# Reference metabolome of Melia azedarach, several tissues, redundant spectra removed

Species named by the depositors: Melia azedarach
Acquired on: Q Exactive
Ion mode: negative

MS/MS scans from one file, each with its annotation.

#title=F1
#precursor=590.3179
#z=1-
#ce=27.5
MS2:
55.019; 1.2
57.034; 2.1
58.006; 1.1
59.014; 61.7 (C2H3O2-)
61.988; 6.6
71.014; 21.2 (C3H3O2-)
72.993; 2.0
73.029; 5.9 (C3H5O2-)
83.014; 3.2 (C4H3O2-)
85.030; 8.8 (C4H5O2-)
87.009; 2.0
89.024; 18.2 (C3H5O3-)
95.014; 2.0
96.960; 1.7
99.009; 1.3
99.045; 1.0
101.024; 16.1 (C4H5O3-)
113.025; 10.9 (C5H5O3-)
113.061; 1.3
119.035; 6.2 (C4H7O4-)
131.072; 1.0
143.035; 1.1
155.108; 2.5 (C9H15O2-)
157.087; 1.5
161.045; 2.8 (C6H9O5-)
174.113; 8.5 (C8H16NO3-)
179.057; 2.0
205.123; 1.3
225.186; 1.0
249.113; 2.1
336.166; 2.0
429.175; 3.4
546.263; 3.4
547.276; 8.3 (C26H43O12- (C2H5N lost))
572.311; 2.1
590.318; 100.0 (precursor)
Annotation: Tentative composition C28H48NO12-.

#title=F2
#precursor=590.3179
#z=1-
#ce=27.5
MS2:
55.019; 1.2
57.034; 2.1
58.006; 1.1
59.014; 61.7 (C2H3O2-)
61.988; 6.6
71.014; 21.2 (C3H3O2-)
72.993; 2.0
73.029; 5.9 (C3H5O2-)
83.014; 3.2 (C4H3O2-)
85.030; 8.8 (C4H5O2-)
87.009; 2.0
89.024; 18.2 (C3H5O3-)
95.014; 2.0
96.960; 1.7
99.009; 1.3
99.045; 1.0
101.024; 16.1 (C4H5O3-)
113.025; 10.9 (C5H5O3-)
113.061; 1.3
119.035; 6.2 (C4H7O4-)
131.072; 1.0
143.035; 1.1
155.108; 2.5 (C9H15O2-)
157.087; 1.5
161.045; 2.8 (C6H9O5-)
174.113; 8.5 (C8H16NO3-)
179.057; 2.0
205.123; 1.3
225.186; 1.0
249.113; 2.1
336.166; 2.0
429.175; 3.4
546.263; 3.4
547.276; 8.3 (C26H43O12- (C2H5N lost))
572.311; 2.1
590.318; 100.0 (precursor)
Annotation: Tentative composition C28H48NO12-.

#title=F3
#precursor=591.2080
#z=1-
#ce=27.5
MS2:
57.035; 1.1
59.014; 20.0 (C2H3O2-)
61.988; 4.5
71.014; 5.2 (C3H3O2-)
73.029; 2.9
83.050; 1.4
85.030; 3.7
88.988; 5.1 (C2HO4-)
89.024; 1.4
93.035; 1.2
96.960; 1.7
99.045; 2.9
101.024; 2.8
103.040; 1.5
109.030; 3.4
113.024; 1.5
116.928; 2.5
121.029; 7.7 (C7H5O2-)
122.037; 4.6
123.045; 3.0
161.060; 2.0
163.040; 2.7
171.102; 1.3
190.063; 1.9
191.071; 3.5
299.130; 1.6
313.109; 2.0
325.237; 1.2
328.131; 28.5
329.136; 1.2
343.155; 100.0 (C20H23O5-)
344.159; 5.5
487.270; 2.8
531.222; 1.2
531.320; 1.5
547.267; 1.7
Annotation: Likely formula C29H36O13 ([M-H]-, ion C29H35O13-). Likely class: Lignan glycosides.

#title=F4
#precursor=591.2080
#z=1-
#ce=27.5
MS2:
57.035; 1.1
59.014; 20.0 (C2H3O2-)
61.988; 4.5
71.014; 5.2 (C3H3O2-)
73.029; 2.9
83.050; 1.4
85.030; 3.7
88.988; 5.1 (C2HO4-)
89.024; 1.4
93.035; 1.2
96.960; 1.7
99.045; 2.9
101.024; 2.8
103.040; 1.5
109.030; 3.4
113.024; 1.5
116.928; 2.5
121.029; 7.7 (C7H5O2-)
122.037; 4.6
123.045; 3.0
161.060; 2.0
163.040; 2.7
171.102; 1.3
190.063; 1.9
191.071; 3.5
299.130; 1.6
313.109; 2.0
325.237; 1.2
328.131; 28.5
329.136; 1.2
343.155; 100.0 (C20H23O5-)
344.159; 5.5
487.270; 2.8
531.222; 1.2
531.320; 1.5
547.267; 1.7
Annotation: Likely formula C29H36O13 ([M-H]-, ion C29H35O13-). Likely class: Lignan glycosides.

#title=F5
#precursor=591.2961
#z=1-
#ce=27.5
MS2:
59.014; 50.3 (C2H3O2-)
121.030; 100.0 (C7H5O2-)
122.033; 1.2
531.275; 22.0
532.279; 1.5
549.286; 6.6 (C33H41O7- (C2H2O lost))
Annotation: Ion formula C35H43O8-; adduct and structure open.

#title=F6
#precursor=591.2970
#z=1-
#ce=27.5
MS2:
59.014; 37.0 (C2H3O2-)
61.988; 1.7
121.030; 100.0 (C7H5O2-)
122.033; 1.6
124.017; 3.0
125.024; 8.7 (C6H5O3-)
149.996; 5.6
168.006; 8.8
531.275; 5.5 (C33H39O6- (C2H4O2 lost))
Annotation: Ion formula C35H43O8-; adduct and structure open.

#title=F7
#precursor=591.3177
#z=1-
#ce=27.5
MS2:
57.034; 1.2
59.014; 18.6 (C2H3O2-)
61.988; 2.1
69.034; 2.7
71.014; 7.7 (C3H3O2-)
75.009; 1.7
81.035; 1.0
83.014; 2.0
85.030; 17.9 (C4H5O2-)
95.014; 16.8 (C5H3O2-)
97.030; 1.5
99.009; 1.4
101.025; 1.5
108.022; 94.9 (C6H4O2-•)
109.030; 100.0 (C6H5O2-)
110.033; 1.3
113.024; 3.3
121.030; 2.4
123.009; 12.9
123.045; 2.5
133.030; 1.2
135.045; 1.0
151.040; 7.4 (C8H7O3-)
153.019; 2.4
161.045; 3.1
163.040; 1.5
168.043; 1.2
169.051; 1.5
277.217; 62.7 (C18H29O2-)
278.220; 3.2
291.234; 1.3
531.296; 2.9
Annotation: Level 4: C32H48O10 | [M-H]-.

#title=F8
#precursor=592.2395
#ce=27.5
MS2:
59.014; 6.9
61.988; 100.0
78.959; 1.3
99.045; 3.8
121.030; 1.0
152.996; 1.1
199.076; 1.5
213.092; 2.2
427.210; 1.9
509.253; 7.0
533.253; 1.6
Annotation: Unknown.

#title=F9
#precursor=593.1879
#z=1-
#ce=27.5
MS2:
57.034; 7.9 (C3H5O-)
59.014; 43.2 (C2H3O2-)
61.988; 11.0
71.014; 16.9 (C3H3O2-)
73.029; 5.0 (C3H5O2-)
85.030; 21.2 (C4H5O2-)
89.025; 9.8 (C3H5O3-)
101.025; 10.6 (C4H5O3-)
103.040; 38.3 (C4H7O3-)
113.025; 6.1 (C5H5O3-)
225.056; 5.5 (C14H9O3-)
241.050; 10.6
253.051; 10.0 (C15H9O4-)
255.029; 10.0
256.074; 8.2
265.093; 23.5
283.097; 5.1
284.033; 9.4
285.040; 10.6
296.068; 4.9
297.041; 12.3 (C16H9O6-)
299.056; 4.2 (C16H11O6-)
300.064; 5.0
311.054; 6.4
312.064; 13.7 (C17H12O6-•)
315.087; 18.6 (C17H15O6-)
327.087; 42.9
354.075; 6.9
357.098; 13.3
369.098; 22.3 (C20H17O7-)
457.134; 10.8
549.289; 11.0
563.176; 46.5
575.177; 100.0 (C28H31O13- (H2O lost))
576.179; 6.5
593.183; 40.6 (precursor)
Annotation: Ion formula C28H33O14-; adduct and structure open.

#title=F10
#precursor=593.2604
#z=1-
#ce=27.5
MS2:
57.034; 7.4 (C3H5O-)
59.014; 100.0 (C2H3O2-)
61.988; 22.3
71.014; 11.7 (C3H3O2-)
73.029; 13.6 (C3H5O2-)
83.050; 7.1 (C5H7O-)
85.029; 11.6 (C4H5O2-)
87.045; 8.9 (C4H7O2-)
88.988; 8.2 (C2HO4-)
89.025; 3.9
96.960; 3.2
99.045; 4.1 (C5H7O2-)
101.024; 6.5 (C4H5O3-)
121.030; 4.4 (C7H5O2-)
227.035; 5.0 (C13H7O4-)
255.030; 6.9
284.032; 8.7
285.041; 10.8 (C15H9O6-)
311.237; 3.7
325.217; 12.6
347.187; 3.0
357.242; 4.9
367.228; 8.3
369.208; 4.3 (C23H29O4-)
385.238; 15.4 (C24H33O4-)
429.228; 36.9
430.232; 3.5
471.239; 8.8 (C27H35O7- (C3H6O5 lost))
489.249; 18.0 (C27H37O8- (C3H4O4 lost))
489.285; 18.9
491.226; 4.1
533.239; 94.8 (C28H37O10- (C2H4O2 lost))
533.326; 8.1
534.245; 6.8
549.321; 9.4
593.253; 8.4
Annotation: Ion formula C30H41O12-; adduct and structure open.

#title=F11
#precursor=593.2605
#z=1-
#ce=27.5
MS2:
57.034; 2.5
59.014; 86.1 (C2H3O2-)
61.988; 9.7
71.014; 5.7 (C3H3O2-)
73.029; 12.9 (C3H5O2-)
83.014; 3.5
84.022; 2.4
85.030; 9.5 (C4H5O2-)
87.009; 3.3
89.025; 2.3
96.960; 2.7
99.045; 2.5
101.024; 4.7 (C4H5O3-)
103.004; 70.0 (C3H3O4-)
113.025; 4.1 (C5H5O3-)
121.029; 3.8
233.155; 4.8 (C15H21O2-)
255.029; 2.3
284.032; 3.2
285.040; 3.3
287.200; 2.1
327.233; 3.7
369.206; 2.8
381.207; 2.5
399.215; 3.0
411.218; 2.6
429.228; 18.3
473.219; 5.6 (C26H33O8- (C4H8O4 lost))
489.243; 56.6
489.345; 3.5
490.252; 3.7
507.352; 3.3
533.239; 100.0 (C28H37O10- (C2H4O2 lost))
534.245; 7.1
549.327; 18.3
593.260; 20.8 (precursor)
Annotation: Ion formula C30H41O12-; adduct and structure open.

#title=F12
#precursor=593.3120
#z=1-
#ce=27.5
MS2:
59.014; 8.5 (C2H3O2-)
61.988; 2.4
121.030; 100.0 (C7H5O2-)
122.033; 2.0
177.868; 2.1
209.046; 1.7
255.032; 1.5
267.025; 1.6
284.032; 1.8
285.041; 1.5
389.304; 1.5
391.893; 1.6
482.688; 1.6
524.441; 1.9
533.291; 60.9 (C33H41O6- (C2H4O2 lost))
534.294; 6.4
Annotation: Ion formula C35H45O8-; adduct and structure open.

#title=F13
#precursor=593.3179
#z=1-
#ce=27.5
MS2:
57.035; 9.8 (C3H5O-)
59.014; 100.0 (C2H3O2-)
61.988; 20.3
71.014; 26.8 (C3H3O2-)
72.993; 4.0 (C2HO3-)
73.029; 10.0 (C3H5O2-)
83.014; 3.4
83.050; 4.8 (C5H7O-)
85.029; 13.7 (C4H5O2-)
87.009; 4.9 (C3H3O3-)
88.988; 4.0 (C2HO4-)
89.025; 10.6 (C3H5O3-)
95.014; 3.8
99.009; 3.7
99.045; 6.1 (C5H7O2-)
101.024; 14.0 (C4H5O3-)
103.040; 6.2 (C4H7O3-)
113.025; 19.6 (C5H5O3-)
121.029; 9.9 (C7H5O2-)
161.046; 5.5 (C6H9O5-)
187.098; 4.1 (C9H15O4-)
227.035; 7.5
255.029; 9.7
284.033; 13.8 (C15H8O6-•)
285.039; 11.1
345.264; 11.7
429.229; 5.9 (C25H33O6- (C3H16O7 lost))
431.265; 3.8
449.279; 4.6
489.250; 4.7 (C27H37O8- (CH12O5 lost))
489.308; 38.6 (C25H45O9- (C3H4O4 lost))
491.193; 4.5
507.319; 10.0 (C25H47O10- (C3H2O3 lost))
533.238; 14.1
549.285; 10.3
593.321; 42.8 (precursor)
Annotation: Ion formula C28H49O13-; adduct and structure open.

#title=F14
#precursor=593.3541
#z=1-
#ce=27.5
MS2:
57.034; 4.6 (C3H5O-)
59.014; 100.0 (C2H3O2-)
61.988; 8.8
69.035; 4.3 (C4H5O-)
71.014; 13.6 (C3H3O2-)
73.029; 4.2 (C3H5O2-)
83.014; 4.1 (C4H3O2-)
83.050; 1.9
85.029; 10.0 (C4H5O2-)
99.045; 35.5 (C5H7O2-)
101.024; 9.4 (C4H5O3-)
113.025; 5.7 (C5H5O3-)
121.030; 6.6 (C7H5O2-)
143.035; 2.9
147.046; 6.2 (C9H7O2-)
161.046; 1.9
185.097; 2.5
198.068; 2.7
213.093; 6.4 (C14H13O2-)
241.217; 3.3
255.234; 1.9
285.042; 1.9
295.134; 3.1
345.302; 4.3 (C20H41O4-)
427.213; 4.5
489.343; 65.4 (C26H49O8- (C3H4O4 lost))
490.345; 3.4
493.222; 2.7
507.353; 30.2
509.255; 20.2
510.255; 2.3
511.230; 3.1
533.253; 3.2
549.365; 8.9 (C28H53O10- (CO2 lost))
551.266; 11.5
561.246; 2.5
Annotation: Likely formula C29H54O12 ([M-H]-, ion C29H53O12-).

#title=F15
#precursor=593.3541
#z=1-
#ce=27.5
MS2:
57.034; 4.6 (C3H5O-)
59.014; 100.0 (C2H3O2-)
61.988; 8.8
69.035; 4.3 (C4H5O-)
71.014; 13.6 (C3H3O2-)
73.029; 4.2 (C3H5O2-)
83.014; 4.1 (C4H3O2-)
83.050; 1.9
85.029; 10.0 (C4H5O2-)
99.045; 35.5 (C5H7O2-)
101.024; 9.4 (C4H5O3-)
113.025; 5.7 (C5H5O3-)
121.030; 6.6 (C7H5O2-)
143.035; 2.9
147.046; 6.2 (C9H7O2-)
161.046; 1.9
185.097; 2.5
198.068; 2.7
213.093; 6.4 (C14H13O2-)
241.217; 3.3
255.234; 1.9
285.042; 1.9
295.134; 3.1
345.302; 4.3 (C20H41O4-)
427.213; 4.5
489.343; 65.4 (C26H49O8- (C3H4O4 lost))
490.345; 3.4
493.222; 2.7
507.353; 30.2
509.255; 20.2
510.255; 2.3
511.230; 3.1
533.253; 3.2
549.365; 8.9 (C28H53O10- (CO2 lost))
551.266; 11.5
561.246; 2.5
Annotation: Likely formula C29H54O12 ([M-H]-, ion C29H53O12-).

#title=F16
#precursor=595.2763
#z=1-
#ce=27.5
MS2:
57.035; 6.3 (C3H5O-)
59.014; 32.6 (C2H3O2-)
61.988; 20.7
71.014; 8.0 (C3H3O2-)
72.993; 2.9
73.029; 3.3
83.050; 3.8
85.029; 7.7 (C4H5O2-)
87.009; 2.9
87.045; 4.9 (C4H7O2-)
88.988; 2.0
89.024; 2.2
96.960; 3.7
99.045; 3.5
101.024; 6.1 (C4H5O3-)
103.040; 3.4
113.025; 3.7
121.030; 5.9 (C7H5O2-)
161.045; 2.5
163.040; 2.4
265.093; 2.1
311.237; 1.9
357.207; 2.1
383.224; 2.1
385.238; 8.3 (C24H33O4-)
387.254; 2.1
431.243; 27.5
432.247; 2.5
433.281; 2.2
451.292; 3.6
475.233; 12.9
491.264; 33.4
492.270; 3.6
535.255; 100.0 (C28H39O10- (C2H4O2 lost))
536.259; 7.4
551.305; 2.3
Annotation: Ion formula C30H43O12-; adduct and structure open.

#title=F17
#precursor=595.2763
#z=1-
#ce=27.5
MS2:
57.035; 6.3 (C3H5O-)
59.014; 32.6 (C2H3O2-)
61.988; 20.7
71.014; 8.0 (C3H3O2-)
72.993; 2.9
73.029; 3.3
83.050; 3.8
85.029; 7.7 (C4H5O2-)
87.009; 2.9
87.045; 4.9 (C4H7O2-)
88.988; 2.0
89.024; 2.2
96.960; 3.7
99.045; 3.5
101.024; 6.1 (C4H5O3-)
103.040; 3.4
113.025; 3.7
121.030; 5.9 (C7H5O2-)
161.045; 2.5
163.040; 2.4
265.093; 2.1
311.237; 1.9
357.207; 2.1
383.224; 2.1
385.238; 8.3 (C24H33O4-)
387.254; 2.1
431.243; 27.5
432.247; 2.5
433.281; 2.2
451.292; 3.6
475.233; 12.9
491.264; 33.4
492.270; 3.6
535.255; 100.0 (C28H39O10- (C2H4O2 lost))
536.259; 7.4
551.305; 2.3
Annotation: Ion formula C30H43O12-; adduct and structure open.

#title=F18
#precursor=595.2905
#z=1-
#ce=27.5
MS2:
59.014; 20.7 (C2H3O2-)
61.988; 3.3
78.959; 29.8 (O3P-)
83.050; 4.7 (C5H7O-)
96.969; 4.3 (H2O4P-)
97.066; 5.4 (C6H9O-)
99.045; 57.3 (C5H7O2-)
121.066; 2.6
125.061; 3.9
133.066; 3.2
152.996; 39.3 (C3H6O5P-)
181.087; 2.3
189.092; 3.5
199.113; 6.0 (C14H15O-)
209.097; 2.3
209.118; 3.2
212.085; 5.8
223.001; 4.5
225.092; 3.1
227.108; 49.3 (C15H15O2-)
241.012; 10.6 (C6H10O8P-)
279.233; 27.7 (C18H31O2-)
293.139; 4.2
315.049; 6.3 (C9H16O10P-)
439.214; 2.9
477.270; 4.6
493.260; 5.0
503.244; 2.6
521.254; 100.0 (C24H42O10P- (C3H6O2 lost))
522.259; 7.3
539.266; 16.0 (C24H44O11P- (C3H4O lost))
553.280; 48.1 (C25H46O11P- (C2H2O lost))
554.286; 3.0
563.265; 30.8 (C26H44O11P- (CH4O lost))
564.270; 3.4
595.289; 49.5 (precursor)
Annotation: LPI 18:2, C27H49O12P, [M-H]-; lysophosphatidylinositol by its class-specific fragments.
